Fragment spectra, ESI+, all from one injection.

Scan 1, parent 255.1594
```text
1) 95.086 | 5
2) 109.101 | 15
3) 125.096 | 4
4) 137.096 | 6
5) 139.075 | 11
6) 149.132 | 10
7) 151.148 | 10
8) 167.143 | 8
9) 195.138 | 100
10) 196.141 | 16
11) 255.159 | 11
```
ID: Ion formula C14H23O4+; adduct and structure open. It comes off at 4.2 min.
Peaks: 95.086 C7H11+; 109.101 C8H13+; 125.096 C8H13O+; 137.096 C9H13O+; 139.075 C8H11O2+; 149.132 C11H17+; 151.148 C11H19+; 167.143 C11H19O+ (C3H4O3 lost); 195.138 C12H19O2+ (C2H4O2 lost); 255.159 precursor

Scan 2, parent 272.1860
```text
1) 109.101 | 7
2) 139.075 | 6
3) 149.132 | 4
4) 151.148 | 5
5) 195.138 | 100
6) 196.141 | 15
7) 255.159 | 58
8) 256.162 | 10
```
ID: Ion formula C14H26NO4+; adduct and structure open. It comes off at 4.2 min.
Peaks: 109.101 C8H13+; 139.075 C8H11O2+; 149.132 C11H17+; 151.148 C11H19+; 195.138 C12H19O2+ (C2H7NO2 lost); 255.159 C14H23O4+ (NH3 lost)

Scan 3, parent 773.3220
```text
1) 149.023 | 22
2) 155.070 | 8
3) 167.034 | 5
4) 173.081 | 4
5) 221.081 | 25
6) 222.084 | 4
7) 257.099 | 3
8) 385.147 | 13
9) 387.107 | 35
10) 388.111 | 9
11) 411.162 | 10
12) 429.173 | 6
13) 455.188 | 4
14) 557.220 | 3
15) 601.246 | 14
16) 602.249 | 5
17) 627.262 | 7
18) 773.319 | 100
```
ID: Unknown. It comes off at 4.3 min.

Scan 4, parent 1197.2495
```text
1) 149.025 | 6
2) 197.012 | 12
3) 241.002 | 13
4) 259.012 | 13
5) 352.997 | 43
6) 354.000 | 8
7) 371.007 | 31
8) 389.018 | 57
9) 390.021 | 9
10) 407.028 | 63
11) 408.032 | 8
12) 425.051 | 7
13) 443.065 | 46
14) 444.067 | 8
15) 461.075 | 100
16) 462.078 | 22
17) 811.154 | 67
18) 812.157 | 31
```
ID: No confident match or formula. It comes off at 4.3 min.

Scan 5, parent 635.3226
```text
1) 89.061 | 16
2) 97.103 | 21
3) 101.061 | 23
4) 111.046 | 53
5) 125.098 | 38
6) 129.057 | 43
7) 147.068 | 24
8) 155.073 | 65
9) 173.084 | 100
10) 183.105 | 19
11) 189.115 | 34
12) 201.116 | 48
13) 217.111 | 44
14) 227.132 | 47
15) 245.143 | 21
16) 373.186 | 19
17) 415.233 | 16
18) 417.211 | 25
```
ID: Unknown. It comes off at 4.4 min.

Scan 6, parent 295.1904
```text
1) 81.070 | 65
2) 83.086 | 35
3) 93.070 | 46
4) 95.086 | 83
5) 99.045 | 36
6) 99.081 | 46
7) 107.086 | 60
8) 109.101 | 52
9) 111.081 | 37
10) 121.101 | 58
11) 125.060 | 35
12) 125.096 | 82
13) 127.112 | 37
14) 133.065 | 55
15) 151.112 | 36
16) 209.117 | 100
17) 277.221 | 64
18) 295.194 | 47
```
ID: Ion C17H27O4+, likely [M+H]+ of C17H26O4; structure open. It comes off at 4.4 min.
Peaks: 81.070 C6H9+; 83.086 C6H11+; 93.070 C7H9+; 95.086 C7H11+; 99.045 C5H7O2+; 99.081 C6H11O+; 107.086 C8H11+; 109.101 C8H13+; 111.081 C7H11O+; 121.101 C9H13+; 125.060 C7H9O2+; 125.096 C8H13O+; 127.112 C8H15O+; 133.065 C9H9O+; 151.112 C10H15O+; 209.117 C12H17O3+ (C5H10O lost); 295.194 precursor

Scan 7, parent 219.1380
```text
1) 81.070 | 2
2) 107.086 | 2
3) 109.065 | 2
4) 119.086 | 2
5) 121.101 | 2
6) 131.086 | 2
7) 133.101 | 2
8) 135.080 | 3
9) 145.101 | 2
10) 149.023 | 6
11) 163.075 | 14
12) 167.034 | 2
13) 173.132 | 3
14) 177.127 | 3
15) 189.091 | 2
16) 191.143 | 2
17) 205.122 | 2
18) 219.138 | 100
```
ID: Ion formula C14H19O2+; adduct and structure open. It comes off at 4.4 min.
Peaks: 81.070 C6H9+; 107.086 C8H11+; 109.065 C7H9O+; 119.086 C9H11+; 121.101 C9H13+ (C5H6O2 lost); 131.086 C10H11+ (C4H8O2 lost); 135.080 C9H11O+ (C5H8O lost); 145.101 C11H13+ (C3H6O2 lost); 163.075 C10H11O2+ (C4H8 lost); 173.132 C13H17+ (CH2O2 lost); 177.127 C12H17O+ (C2H2O lost); 189.091 C12H13O2+ (C2H6 lost); 191.143 C13H19O+ (CO lost); 205.122 C13H17O2+ (CH2 lost); 219.138 precursor

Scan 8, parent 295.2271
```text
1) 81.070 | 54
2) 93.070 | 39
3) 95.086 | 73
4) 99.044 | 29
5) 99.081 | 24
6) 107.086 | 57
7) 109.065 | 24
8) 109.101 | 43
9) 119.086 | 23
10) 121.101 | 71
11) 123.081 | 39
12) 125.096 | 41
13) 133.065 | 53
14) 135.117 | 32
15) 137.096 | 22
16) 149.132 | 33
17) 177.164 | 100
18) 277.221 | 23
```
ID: Ion C18H31O3+, likely [M+H]+ of C18H30O3; structure open. It comes off at 4.5 min.
Peaks: 81.070 C6H9+; 93.070 C7H9+; 95.086 C7H11+; 99.044 C5H7O2+; 99.081 C6H11O+; 107.086 C8H11+; 109.065 C7H9O+; 109.101 C8H13+; 119.086 C9H11+; 121.101 C9H13+; 123.081 C8H11O+; 125.096 C8H13O+; 133.065 C9H9O+; 135.117 C10H15+; 137.096 C9H13O+; 149.132 C11H17+; 177.164 C13H21+

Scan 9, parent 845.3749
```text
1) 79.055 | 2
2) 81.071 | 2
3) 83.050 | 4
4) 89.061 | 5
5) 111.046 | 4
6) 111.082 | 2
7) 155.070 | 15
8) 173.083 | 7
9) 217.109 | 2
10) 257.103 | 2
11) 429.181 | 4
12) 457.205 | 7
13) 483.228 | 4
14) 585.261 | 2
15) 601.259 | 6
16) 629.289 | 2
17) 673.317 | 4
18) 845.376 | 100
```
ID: Not annotated. It comes off at 4.5 min.

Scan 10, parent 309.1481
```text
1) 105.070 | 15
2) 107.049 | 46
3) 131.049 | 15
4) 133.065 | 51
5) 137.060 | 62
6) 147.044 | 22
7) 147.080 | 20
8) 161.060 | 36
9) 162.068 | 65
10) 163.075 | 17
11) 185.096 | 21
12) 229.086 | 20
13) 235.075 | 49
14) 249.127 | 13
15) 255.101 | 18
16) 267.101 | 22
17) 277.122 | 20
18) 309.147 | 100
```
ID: Ion formula C20H21O3+; adduct and structure open. It comes off at 4.5 min.
Peaks: 105.070 C8H9+; 107.049 C7H7O+; 131.049 C9H7O+; 133.065 C9H9O+; 137.060 C8H9O2+; 147.044 C9H7O2+; 147.080 C10H11O+; 161.060 C10H9O2+; 162.068 C10H10O2+•; 163.075 C10H11O2+; 185.096 C13H13O+; 229.086 C14H13O3+ (C6H8 lost); 235.075 C16H11O2+ (C4H10O lost); 249.127 C18H17O+ (C2H4O2 lost); 255.101 C16H15O3+ (C4H6 lost); 267.101 C17H15O3+ (C3H6 lost); 277.122 C19H17O2+ (CH4O lost); 309.147 precursor

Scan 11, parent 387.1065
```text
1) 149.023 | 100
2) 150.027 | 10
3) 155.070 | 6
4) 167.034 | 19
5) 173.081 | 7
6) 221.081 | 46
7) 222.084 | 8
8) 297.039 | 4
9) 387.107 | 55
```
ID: No confident match or formula. It comes off at 4.6 min.

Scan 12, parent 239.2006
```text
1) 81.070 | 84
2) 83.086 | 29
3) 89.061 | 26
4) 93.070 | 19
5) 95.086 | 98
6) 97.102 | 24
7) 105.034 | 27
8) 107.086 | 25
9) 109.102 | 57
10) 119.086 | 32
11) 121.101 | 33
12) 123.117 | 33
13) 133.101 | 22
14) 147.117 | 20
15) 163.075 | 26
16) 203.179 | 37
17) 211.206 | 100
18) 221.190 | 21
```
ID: Ion formula C15H27O2+; adduct and structure open. It comes off at 4.6 min.
Peaks: 81.070 C6H9+; 83.086 C6H11+; 93.070 C7H9+; 95.086 C7H11+; 97.102 C7H13+; 107.086 C8H11+; 109.102 C8H13+; 119.086 C9H11+; 121.101 C9H13+; 123.117 C9H15+; 203.179 C15H23+ (2 H2O lost); 211.206 C14H27O+ (CO lost); 221.190 C15H25O+ (H2O lost)

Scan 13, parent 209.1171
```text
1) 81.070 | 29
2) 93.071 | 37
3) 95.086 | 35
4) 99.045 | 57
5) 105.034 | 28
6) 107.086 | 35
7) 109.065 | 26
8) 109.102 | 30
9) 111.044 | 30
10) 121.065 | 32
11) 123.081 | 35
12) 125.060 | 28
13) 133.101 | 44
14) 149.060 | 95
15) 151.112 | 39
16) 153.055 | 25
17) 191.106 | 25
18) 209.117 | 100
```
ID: Ion formula C12H17O3+; adduct and structure open. It comes off at 4.6 min.
Peaks: 81.070 C6H9+; 95.086 C7H11+; 99.045 C5H7O2+; 105.034 C7H5O+; 107.086 C8H11+; 109.065 C7H9O+; 109.102 C8H13+; 111.044 C6H7O2+ (C6H10O lost); 121.065 C8H9O+ (C4H8O2 lost); 123.081 C8H11O+ (C4H6O2 lost); 125.060 C7H9O2+ (C5H8O lost); 149.060 C9H9O2+ (C3H8O lost); 151.112 C10H15O+ (C2H2O2 lost); 153.055 C8H9O3+ (C4H8 lost); 191.106 C12H15O2+ (H2O lost); 209.117 precursor

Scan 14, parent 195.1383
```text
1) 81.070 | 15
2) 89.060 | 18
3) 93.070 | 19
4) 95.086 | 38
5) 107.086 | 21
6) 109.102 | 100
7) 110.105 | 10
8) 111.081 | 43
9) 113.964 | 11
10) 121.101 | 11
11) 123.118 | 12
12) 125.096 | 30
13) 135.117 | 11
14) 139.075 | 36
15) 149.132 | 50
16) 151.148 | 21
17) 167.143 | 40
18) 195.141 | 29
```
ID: Ion C12H19O2+, likely [M+H]+ of C12H18O2; structure open. It comes off at 4.7 min.
Peaks: 81.070 C6H9+; 93.070 C7H9+; 95.086 C7H11+; 107.086 C8H11+ (C4H8O2 lost); 109.102 C8H13+ (C4H6O2 lost); 111.081 C7H11O+ (C5H8O lost); 121.101 C9H13+ (C3H6O2 lost); 125.096 C8H13O+ (C4H6O lost); 135.117 C10H15+ (C2H4O2 lost); 139.075 C8H11O2+ (C4H8 lost); 149.132 C11H17+ (CH2O2 lost); 151.148 C11H19+ (CO2 lost); 167.143 C11H19O+ (CO lost)

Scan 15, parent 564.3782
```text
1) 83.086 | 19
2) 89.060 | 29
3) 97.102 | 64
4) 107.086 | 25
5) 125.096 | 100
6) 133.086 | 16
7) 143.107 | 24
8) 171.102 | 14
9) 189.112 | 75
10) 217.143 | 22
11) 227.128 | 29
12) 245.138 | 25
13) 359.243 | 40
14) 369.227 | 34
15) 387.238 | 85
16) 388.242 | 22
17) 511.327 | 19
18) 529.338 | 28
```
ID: Ion C28H54NO10+, likely [M+NH4]+ of C28H50O10; structure open. It comes off at 4.7 min.
Peaks: 83.086 C6H11+; 89.060 C4H9O2+; 97.102 C7H13+; 107.086 C8H11+; 125.096 C8H13O+; 143.107 C8H15O2+; 171.102 C9H15O3+; 189.112 C9H17O4+; 217.143 C11H21O4+; 227.128 C12H19O4+; 245.138 C12H21O5+; 359.243 C19H35O6+; 387.238 C20H35O7+; 511.327 C28H47O8+ (2 H2O + NH3 lost); 529.338 C28H49O9+ (H2O + NH3 lost)

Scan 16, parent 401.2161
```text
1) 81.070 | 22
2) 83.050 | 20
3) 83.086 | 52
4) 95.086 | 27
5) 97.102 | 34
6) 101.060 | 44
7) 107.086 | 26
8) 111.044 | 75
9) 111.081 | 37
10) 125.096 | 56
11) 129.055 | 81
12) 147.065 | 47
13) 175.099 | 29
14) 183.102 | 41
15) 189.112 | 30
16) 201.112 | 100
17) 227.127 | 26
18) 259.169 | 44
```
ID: Ion formula C20H33O8+; adduct and structure open. It comes off at 4.8 min.
Peaks: 81.070 C6H9+; 83.050 C5H7O+; 83.086 C6H11+; 95.086 C7H11+; 97.102 C7H13+; 101.060 C5H9O2+; 107.086 C8H11+; 111.044 C6H7O2+; 111.081 C7H11O+; 125.096 C8H13O+; 129.055 C6H9O3+; 147.065 C6H11O4+; 183.102 C10H15O3+; 189.112 C9H17O4+; 201.112 C10H17O4+; 227.127 C12H19O4+; 259.169 C17H23O2+

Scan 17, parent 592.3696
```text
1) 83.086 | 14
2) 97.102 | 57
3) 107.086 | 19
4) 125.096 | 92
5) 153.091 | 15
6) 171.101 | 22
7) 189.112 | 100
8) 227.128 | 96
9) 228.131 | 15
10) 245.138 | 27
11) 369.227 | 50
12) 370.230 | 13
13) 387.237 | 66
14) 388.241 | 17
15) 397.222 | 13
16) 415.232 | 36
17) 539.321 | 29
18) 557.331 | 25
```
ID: Ion C29H54NO11+, likely [M+NH4]+ of C29H50O11; structure open. It comes off at 4.8 min.
Peaks: 83.086 C6H11+; 97.102 C7H13+; 107.086 C8H11+; 125.096 C8H13O+; 153.091 C9H13O2+; 171.101 C9H15O3+; 189.112 C9H17O4+; 227.128 C12H19O4+; 245.138 C12H21O5+; 369.227 C20H33O6+; 387.237 C20H35O7+; 415.232 C21H35O8+; 539.321 C29H47O9+ (2 H2O + NH3 lost); 557.331 C29H49O10+ (H2O + NH3 lost)

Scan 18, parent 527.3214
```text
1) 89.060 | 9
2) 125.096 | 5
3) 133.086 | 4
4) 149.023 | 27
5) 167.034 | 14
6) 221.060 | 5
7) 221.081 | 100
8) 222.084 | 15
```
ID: Not annotated. It comes off at 4.8 min.

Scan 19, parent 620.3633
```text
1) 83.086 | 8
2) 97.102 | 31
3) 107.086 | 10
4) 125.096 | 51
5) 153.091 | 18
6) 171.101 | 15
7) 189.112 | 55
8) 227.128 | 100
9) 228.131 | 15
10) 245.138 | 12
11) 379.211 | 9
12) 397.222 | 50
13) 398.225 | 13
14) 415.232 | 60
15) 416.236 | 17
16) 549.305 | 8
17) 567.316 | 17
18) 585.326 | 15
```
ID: Ion formula probably C30H54NO12+. It comes off at 4.9 min.
Peaks: 83.086 C6H11+; 97.102 C7H13+; 107.086 C8H11+; 125.096 C8H13O+; 153.091 C9H13O2+; 171.101 C9H15O3+; 189.112 C9H17O4+; 227.128 C12H19O4+; 245.138 C12H21O5+; 397.222 C21H33O7+; 415.232 C21H35O8+; 549.305 C30H45O9+ (H9NO3 lost); 567.316 C30H47O10+ (2 H2O + NH3 lost); 585.326 C30H49O11+ (H2O + NH3 lost)

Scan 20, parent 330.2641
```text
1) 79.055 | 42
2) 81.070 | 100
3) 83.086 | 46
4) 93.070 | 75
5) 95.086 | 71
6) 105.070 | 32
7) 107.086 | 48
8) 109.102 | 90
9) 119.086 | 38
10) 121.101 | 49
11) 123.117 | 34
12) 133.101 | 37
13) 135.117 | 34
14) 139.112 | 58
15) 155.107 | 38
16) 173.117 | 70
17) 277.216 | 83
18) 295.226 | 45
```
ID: Ion C18H36NO4+, likely [M+NH4]+ of C18H32O4; structure open. It comes off at 4.9 min.
Peaks: 79.055 C6H7+; 81.070 C6H9+; 83.086 C6H11+; 93.070 C7H9+; 95.086 C7H11+; 105.070 C8H9+; 107.086 C8H11+; 109.102 C8H13+; 119.086 C9H11+; 121.101 C9H13+; 123.117 C9H15+; 135.117 C10H15+; 139.112 C9H15O+; 155.107 C9H15O2+; 173.117 C9H17O3+; 277.216 C18H29O2+ (2 H2O + NH3 lost); 295.226 C18H31O3+ (H2O + NH3 lost)

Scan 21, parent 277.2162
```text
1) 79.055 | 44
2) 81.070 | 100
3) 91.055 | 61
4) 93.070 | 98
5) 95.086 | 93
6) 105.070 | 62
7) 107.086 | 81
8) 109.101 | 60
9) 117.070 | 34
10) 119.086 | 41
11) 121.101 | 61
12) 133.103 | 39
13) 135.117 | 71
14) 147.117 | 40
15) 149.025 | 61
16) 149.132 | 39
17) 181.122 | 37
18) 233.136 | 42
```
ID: Unassigned. It comes off at 4.9 min.

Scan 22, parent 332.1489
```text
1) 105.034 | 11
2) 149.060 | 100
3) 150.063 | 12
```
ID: C18H18O5, seen as [M+NH4]+; assigned to Diethylene glycol dibenzoate, O=C(OCCOCCOC(=O)c1ccccc1)c1ccccc1. It comes off at 5.0 min.
Chance of each structure for C18H18O5 [M+NH4]+: Diethylene glycol dibenzoate, O=C(OCCOCCOC(=O)c1ccccc1)c1ccccc1, p=97%; something else, p=3%
Peaks: 105.034 C7H5O+ benzoyl; 149.060 C9H9O2+

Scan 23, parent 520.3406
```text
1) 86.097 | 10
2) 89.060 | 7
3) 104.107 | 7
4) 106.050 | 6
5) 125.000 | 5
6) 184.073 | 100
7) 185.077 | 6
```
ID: Lipid: LPC 18:2 (C26H50NO7P, [M+H]+). Double-bond position and branching are not determined. It comes off at 5.1 min.
Peaks: 86.097 C5H12N+; 104.107 C5H14NO+; 106.050 C3H8NO3+; 125.000 C2H6O4P+; 184.073 C5H15NO4P+

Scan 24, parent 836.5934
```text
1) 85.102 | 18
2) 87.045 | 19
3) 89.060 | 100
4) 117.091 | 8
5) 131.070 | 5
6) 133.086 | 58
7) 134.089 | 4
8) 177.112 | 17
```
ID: Ion C40H86NO16+, likely [M+NH4]+ of C40H82O16; structure open. Likely class: Organooxygen compounds. It comes off at 5.2 min.
Chance of each structure for C40H82O16 [M+NH4]+: CCCCCCCCCCOCCOCCOCCOCCOCCOCCOCCOCCOCCOCCOCCOCCOCCOCCOCCO, p=43%; something else, p=57%
Peaks: 85.102 C6H13+; 87.045 C4H7O2+; 89.060 C4H9O2+; 117.091 C6H13O2+; 131.070 C6H11O3+; 177.112 C8H17O4+

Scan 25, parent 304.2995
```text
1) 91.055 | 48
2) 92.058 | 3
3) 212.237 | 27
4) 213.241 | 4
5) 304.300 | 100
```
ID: [M]+ of C21H38N: Benzododecinium, CCCCCCCCCCCC[N+](C)(C)Cc1ccccc1, or an isomer much like it. Likely class: Benzene and substituted derivatives. It comes off at 5.2 min.
Chance of each structure for C21H38N [M]+: Benzododecinium, CCCCCCCCCCCC[N+](C)(C)Cc1ccccc1, p=96%; something else, p=4%
Peaks: 91.055 C7H7+; 212.237 C14H30N+ (C7H8 lost); 304.300 precursor

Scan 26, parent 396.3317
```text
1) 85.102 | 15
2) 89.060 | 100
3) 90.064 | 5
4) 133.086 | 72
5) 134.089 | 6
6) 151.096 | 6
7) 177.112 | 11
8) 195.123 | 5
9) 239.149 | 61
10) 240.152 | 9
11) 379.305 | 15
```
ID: Ion C20H46NO6+, likely [M+NH4]+ of C20H42O6; structure open. Likely class: Organooxygen compounds. It comes off at 5.2 min.
Chance of each structure for C20H42O6 [M+NH4]+: 2-[2-[2-[2-(2-decoxyethoxy)ethoxy]ethoxy]ethoxy]ethanol, CCCCCCCCCCOCCOCCOCCOCCOCCO, p=52%; CCCCC(C)CCCCOCCOCCOCCOCCOCCO, p=6%; CCCCCCC(C)CCOCCOCCOCCOCCOCCO, p=5%; CC(C)CCCCCCCOCCOCCOCCOCCOCCO, p=4%; CCCCCC(C)CCCOCCOCCOCCOCCOCCO, p=4%; something else, p=29%
Peaks: 85.102 C6H13+; 89.060 C4H9O2+; 151.096 C6H15O4+; 177.112 C8H17O4+; 195.123 C8H19O5+; 239.149 C10H23O6+; 379.305 C20H43O6+ (NH3 lost)

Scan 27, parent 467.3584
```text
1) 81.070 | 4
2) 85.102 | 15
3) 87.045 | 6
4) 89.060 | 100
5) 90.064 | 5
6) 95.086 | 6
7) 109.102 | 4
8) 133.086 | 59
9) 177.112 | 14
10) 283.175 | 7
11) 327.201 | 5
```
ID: Ion C24H51O8+, likely [M+H]+ of C24H50O8; structure open. Likely class: Organooxygen compounds. It comes off at 5.3 min.
Chance of each structure for C24H50O8 [M+H]+: CCCCCCCCCCOCCOCCOCCOCCOCCOCCOCCO, p=47%; something else, p=53%
Peaks: 81.070 C6H9+; 85.102 C6H13+; 87.045 C4H7O2+; 89.060 C4H9O2+; 95.086 C7H11+; 109.102 C8H13+; 177.112 C8H17O4+; 283.175 C12H27O7+; 327.201 C14H31O8+

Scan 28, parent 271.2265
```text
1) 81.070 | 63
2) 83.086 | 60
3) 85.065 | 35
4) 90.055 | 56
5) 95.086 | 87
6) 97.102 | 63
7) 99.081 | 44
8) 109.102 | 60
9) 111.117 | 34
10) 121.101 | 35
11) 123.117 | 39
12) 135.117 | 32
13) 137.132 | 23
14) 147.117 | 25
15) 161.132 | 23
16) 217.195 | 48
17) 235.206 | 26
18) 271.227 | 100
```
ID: Ion C16H31O3+, likely [M+H]+ of C16H30O3; structure open. It comes off at 5.3 min.
Peaks: 81.070 C6H9+; 83.086 C6H11+; 85.065 C5H9O+; 95.086 C7H11+; 97.102 C7H13+; 99.081 C6H11O+; 109.102 C8H13+; 111.117 C8H15+; 121.101 C9H13+; 123.117 C9H15+; 135.117 C10H15+; 137.132 C10H17+; 147.117 C11H15+; 217.195 C16H25+ (3 H2O lost); 235.206 C16H27O+ (2 H2O lost); 271.227 precursor

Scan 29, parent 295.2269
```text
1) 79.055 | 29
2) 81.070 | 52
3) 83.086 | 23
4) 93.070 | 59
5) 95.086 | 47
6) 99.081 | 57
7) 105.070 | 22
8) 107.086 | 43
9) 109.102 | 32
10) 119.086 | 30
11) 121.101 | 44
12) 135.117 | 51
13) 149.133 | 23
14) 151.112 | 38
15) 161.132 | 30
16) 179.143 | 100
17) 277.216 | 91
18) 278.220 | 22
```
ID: FA 18:3;O, C18H30O3, [M+H]+ (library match). It comes off at 5.3 min.
Peaks: 79.055 C6H7+; 81.070 C6H9+; 83.086 C6H11+; 93.070 C7H9+; 95.086 C7H11+; 99.081 C6H11O+; 105.070 C8H9+; 107.086 C8H11+; 109.102 C8H13+; 119.086 C9H11+; 121.101 C9H13+; 135.117 C10H15+; 149.133 C11H17+; 151.112 C10H15O+; 161.132 C12H17+; 179.143 C12H19O+; 277.216 C18H29O2+ (H2O lost)

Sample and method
Listed for the study as a whole: Homo sapiens, environmental samples
Instrument: Orbitrap (Q-Exactive)
Preparation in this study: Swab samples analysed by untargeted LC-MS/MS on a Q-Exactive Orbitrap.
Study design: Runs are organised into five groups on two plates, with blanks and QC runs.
Material: swab
